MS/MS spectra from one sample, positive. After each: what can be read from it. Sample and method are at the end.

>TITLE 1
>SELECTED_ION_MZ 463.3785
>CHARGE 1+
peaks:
69.0702;11% = C5H9+
90.9767;9%
95.0856;6% = C7H11+
97.1015;6% = C7H13+
165.0913;100% = C10H13O2+
175.1116;7% = C12H15O+
203.1064;7% = C13H15O2+
205.1226;11% = C13H17O2+
212.9364;6%
427.3589;9% = C29H47O2+
-> Ion C29H51O4+, likely [M+H]+ of C29H50O4; structure open. Class: Prenol lipids. Estimated probability 0.93. RT = 480 s.
Structure candidates for C29H50O4 [M+H]+, most likely first: Cc1c(C)c2c(c(C)c1O)CCC(C)(CCCC(C)CCCC(C)(O)CCCC(C)(C)O)O2: 0.45; Cc1c(C)c2c(c(C)c1O)CCC(C)(CCCC(C)CC(O)CC(C)CCCC(C)(C)O)O2: 0.07; CC1=C(C)C(=O)C(CCC(C)(O)CCCC(C)CCCC(C)CCCC(C)CO)=C(C)C1=O: 0.04; something else: 0.44

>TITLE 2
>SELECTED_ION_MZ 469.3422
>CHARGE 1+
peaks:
95.0859;2%
129.9879;4%
130.0653;5% = C9H8N+
132.0813;4% = C9H10N+
146.0600;15% = C9H8NO+
159.0918;38% = C10H11N2+
188.0707;100% = C11H10NO2+
189.0743;5%
205.0976;25% = C11H13N2O2+
409.3492;3%
-> Composition C29H45N2O3+; not identified further. Class: Carboxylic acids and derivatives. Estimated probability 1.00. RT = 482 s

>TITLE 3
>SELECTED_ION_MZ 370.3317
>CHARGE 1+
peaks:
69.0703;9% = C5H9+
81.0700;17% = C6H9+
83.0856;11% = C6H11+
86.0965;100% = C5H12N+
95.0856;24% = C7H11+
109.1012;18% = C8H13+
132.1020;64% = C6H14NO2+
135.1167;12% = C10H15+
149.1326;9% = C11H17+
189.1634;10% = C14H21+
-> Ion C22H44NO3+, likely [M+H]+ of C22H43NO3; structure open. Class: Carboxylic acids and derivatives. Estimated probability 0.93. RT = 488 s.
Structure candidates for C22H43NO3 [M+H]+, most likely first: Leu-C16:0, CCCCCCCCCCCCCCCC(=O)NC(CC(C)C)C(=O)O: 0.30; N-Palmitoyl isoleucine, CCCCCCCCCCCCCCCC(=O)NC(C(=O)O)C(C)CC: 0.09; something else: 0.61

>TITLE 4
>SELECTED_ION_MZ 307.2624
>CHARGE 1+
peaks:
67.0546;63% = C5H7+
81.0701;100% = C6H9+
90.9767;55%
93.0699;65% = C7H9+
95.0856;87% = C7H11+
107.0855;59% = C8H11+
109.1013;59% = C8H13+
121.1013;82% = C9H13+
149.0964;54% = C10H13O+
307.2622;49% = C20H35O2+ (precursor)
-> Composition C20H35O2+; not identified further. Estimated probability 1.00. RT = 498 s

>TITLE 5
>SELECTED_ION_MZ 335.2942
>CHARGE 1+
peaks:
67.0546;43% = C5H7+
69.0702;22% = C5H9+
81.0701;82% = C6H9+
83.0857;30% = C6H11+
90.9765;42%
95.0856;100% = C7H11+
97.1013;28% = C7H13+
109.1011;55% = C8H13+
123.1168;29% = C9H15+
158.9643;26%
-> Composition C22H39O2+; not identified further. Estimated probability 1.00. RT = 520 s
